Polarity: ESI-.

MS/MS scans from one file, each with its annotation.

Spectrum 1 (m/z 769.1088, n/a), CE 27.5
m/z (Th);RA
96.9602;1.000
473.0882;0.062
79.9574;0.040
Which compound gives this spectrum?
No confident match or formula.

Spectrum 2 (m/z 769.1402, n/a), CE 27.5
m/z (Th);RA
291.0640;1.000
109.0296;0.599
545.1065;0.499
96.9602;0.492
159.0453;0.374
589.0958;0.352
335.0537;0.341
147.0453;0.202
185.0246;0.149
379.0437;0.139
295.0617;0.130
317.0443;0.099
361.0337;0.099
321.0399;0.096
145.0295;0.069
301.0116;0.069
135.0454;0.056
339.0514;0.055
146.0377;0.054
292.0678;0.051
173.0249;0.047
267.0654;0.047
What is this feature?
Unknown.

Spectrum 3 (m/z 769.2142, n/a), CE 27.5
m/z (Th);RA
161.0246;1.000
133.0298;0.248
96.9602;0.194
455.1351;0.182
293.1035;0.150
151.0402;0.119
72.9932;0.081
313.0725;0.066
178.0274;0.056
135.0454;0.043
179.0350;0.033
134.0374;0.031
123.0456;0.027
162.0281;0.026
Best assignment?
Unassigned.

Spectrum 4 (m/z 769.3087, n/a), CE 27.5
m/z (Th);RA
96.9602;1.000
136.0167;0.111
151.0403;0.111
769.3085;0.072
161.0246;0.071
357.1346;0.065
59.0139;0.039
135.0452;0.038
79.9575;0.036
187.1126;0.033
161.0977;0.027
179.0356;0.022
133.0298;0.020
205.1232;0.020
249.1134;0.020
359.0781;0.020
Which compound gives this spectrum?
Not annotated.

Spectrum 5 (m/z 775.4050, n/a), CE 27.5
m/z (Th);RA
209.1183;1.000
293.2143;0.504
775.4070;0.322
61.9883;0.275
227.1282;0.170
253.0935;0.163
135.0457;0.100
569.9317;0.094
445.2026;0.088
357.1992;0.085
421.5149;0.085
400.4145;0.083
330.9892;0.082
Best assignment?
Unassigned.

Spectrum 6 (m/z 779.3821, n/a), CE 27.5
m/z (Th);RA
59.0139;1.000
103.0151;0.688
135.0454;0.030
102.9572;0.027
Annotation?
No confident match or formula.

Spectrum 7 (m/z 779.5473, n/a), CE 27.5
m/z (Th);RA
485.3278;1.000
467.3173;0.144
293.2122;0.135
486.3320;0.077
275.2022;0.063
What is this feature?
No annotation.

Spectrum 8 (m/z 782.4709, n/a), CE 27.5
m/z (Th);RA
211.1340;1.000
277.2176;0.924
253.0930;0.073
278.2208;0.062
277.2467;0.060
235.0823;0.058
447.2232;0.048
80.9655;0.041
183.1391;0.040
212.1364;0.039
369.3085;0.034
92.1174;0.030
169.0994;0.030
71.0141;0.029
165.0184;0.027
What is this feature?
No annotation.

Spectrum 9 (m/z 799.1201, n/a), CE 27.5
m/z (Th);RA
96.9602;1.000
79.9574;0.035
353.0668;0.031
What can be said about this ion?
Not annotated.

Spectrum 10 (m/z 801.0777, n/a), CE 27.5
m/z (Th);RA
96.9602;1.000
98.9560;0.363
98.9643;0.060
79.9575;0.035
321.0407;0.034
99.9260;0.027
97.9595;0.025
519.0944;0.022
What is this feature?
Unassigned.

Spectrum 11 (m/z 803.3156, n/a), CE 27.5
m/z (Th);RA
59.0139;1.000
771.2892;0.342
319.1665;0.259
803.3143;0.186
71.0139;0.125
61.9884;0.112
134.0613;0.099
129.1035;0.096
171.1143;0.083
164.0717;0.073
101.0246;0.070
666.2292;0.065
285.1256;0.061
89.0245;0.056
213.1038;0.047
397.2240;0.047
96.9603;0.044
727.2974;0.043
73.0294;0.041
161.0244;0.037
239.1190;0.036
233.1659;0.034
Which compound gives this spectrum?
Ion formula C41H47N4O13-; adduct and structure open.
Peak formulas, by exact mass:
  803.3143 C41H47N4O13- precursor
  771.2892 C40H43N4O12- loss of CH4O
  666.2292 C33H36N3O12-
  319.1665 C17H23N2O4-
  285.1256 C16H17N2O3-
  213.1038 C13H13N2O-
  171.1143 C8H15N2O2-
  164.0717 C9H10NO2-
  134.0613 C8H8NO-
  129.1035 C6H13N2O-
  101.0246 C4H5O3-
  89.0245 C3H5O3-
  73.0294 C3H5O2-
  71.0139 C3H3O2-
  59.0139 C2H3O2-

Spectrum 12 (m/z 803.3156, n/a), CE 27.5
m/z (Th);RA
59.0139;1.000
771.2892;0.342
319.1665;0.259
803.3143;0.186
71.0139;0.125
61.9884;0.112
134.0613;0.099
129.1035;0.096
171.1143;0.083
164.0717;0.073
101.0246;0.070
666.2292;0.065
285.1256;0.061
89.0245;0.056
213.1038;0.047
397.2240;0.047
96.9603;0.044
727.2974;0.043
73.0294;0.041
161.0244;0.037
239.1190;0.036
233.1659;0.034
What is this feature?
Ion formula C41H47N4O13-; adduct and structure open.
Peak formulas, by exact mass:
  803.3143 C41H47N4O13- precursor
  771.2892 C40H43N4O12- loss of CH4O
  666.2292 C33H36N3O12-
  319.1665 C17H23N2O4-
  285.1256 C16H17N2O3-
  213.1038 C13H13N2O-
  171.1143 C8H15N2O2-
  164.0717 C9H10NO2-
  134.0613 C8H8NO-
  129.1035 C6H13N2O-
  101.0246 C4H5O3-
  89.0245 C3H5O3-
  73.0294 C3H5O2-
  71.0139 C3H3O2-
  59.0139 C2H3O2-

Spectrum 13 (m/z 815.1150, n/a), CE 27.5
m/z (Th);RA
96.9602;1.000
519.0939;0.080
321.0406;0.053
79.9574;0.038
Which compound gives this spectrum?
No confident match or formula.

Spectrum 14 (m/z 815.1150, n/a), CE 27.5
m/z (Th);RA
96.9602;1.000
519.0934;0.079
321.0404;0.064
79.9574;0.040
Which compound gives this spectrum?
Unassigned.

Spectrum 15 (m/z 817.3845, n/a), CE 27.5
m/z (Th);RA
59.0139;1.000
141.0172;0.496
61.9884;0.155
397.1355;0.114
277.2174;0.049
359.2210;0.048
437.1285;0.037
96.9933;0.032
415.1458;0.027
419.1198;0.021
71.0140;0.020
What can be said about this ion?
Not annotated.

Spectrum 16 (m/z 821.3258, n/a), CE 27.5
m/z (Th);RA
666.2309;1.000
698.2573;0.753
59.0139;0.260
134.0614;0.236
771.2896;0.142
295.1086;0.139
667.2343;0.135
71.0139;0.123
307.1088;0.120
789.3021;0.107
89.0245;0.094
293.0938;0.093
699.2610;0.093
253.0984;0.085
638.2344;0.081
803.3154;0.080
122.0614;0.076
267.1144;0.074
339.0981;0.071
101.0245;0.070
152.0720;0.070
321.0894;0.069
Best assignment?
Ion C41H49N4O14-, likely [M-H]- of C41H50N4O14; structure open. Likely class: Tetrapyrroles and derivatives.
Chance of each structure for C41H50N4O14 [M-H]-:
  C=CC1=C(C)C(C(O)c2[nH]c(C3c4[nH]c(Cc5[nH]c(C=O)c(C)c5CCOC5OC(CO)C(O)C(O)C5O)c(C)c4C(=O)C3C(=O)OC)c(CCC(=O)O)c2C)NC1=O (in silico): 0.11
  other: 0.89
Peak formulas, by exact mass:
  803.3154 C41H47N4O13- loss of H2O
  789.3021 C40H45N4O13- loss of CH4O
  771.2896 C40H43N4O12- loss of CH6O2
  698.2573 C34H40N3O13-
  666.2309 C33H36N3O12-
  339.0981 C18H15N2O5-
  307.1088 C18H15N2O3-
  295.1086 C17H15N2O3-
  293.0938 C17H13N2O3-
  267.1144 C16H15N2O2-
  253.0984 C15H13N2O2-
  152.0720 C8H10NO2-
  134.0614 C8H8NO-
  122.0614 C7H8NO-
  101.0245 C4H5O3-
  89.0245 C3H5O3-
  71.0139 C3H3O2-
  59.0139 C2H3O2-
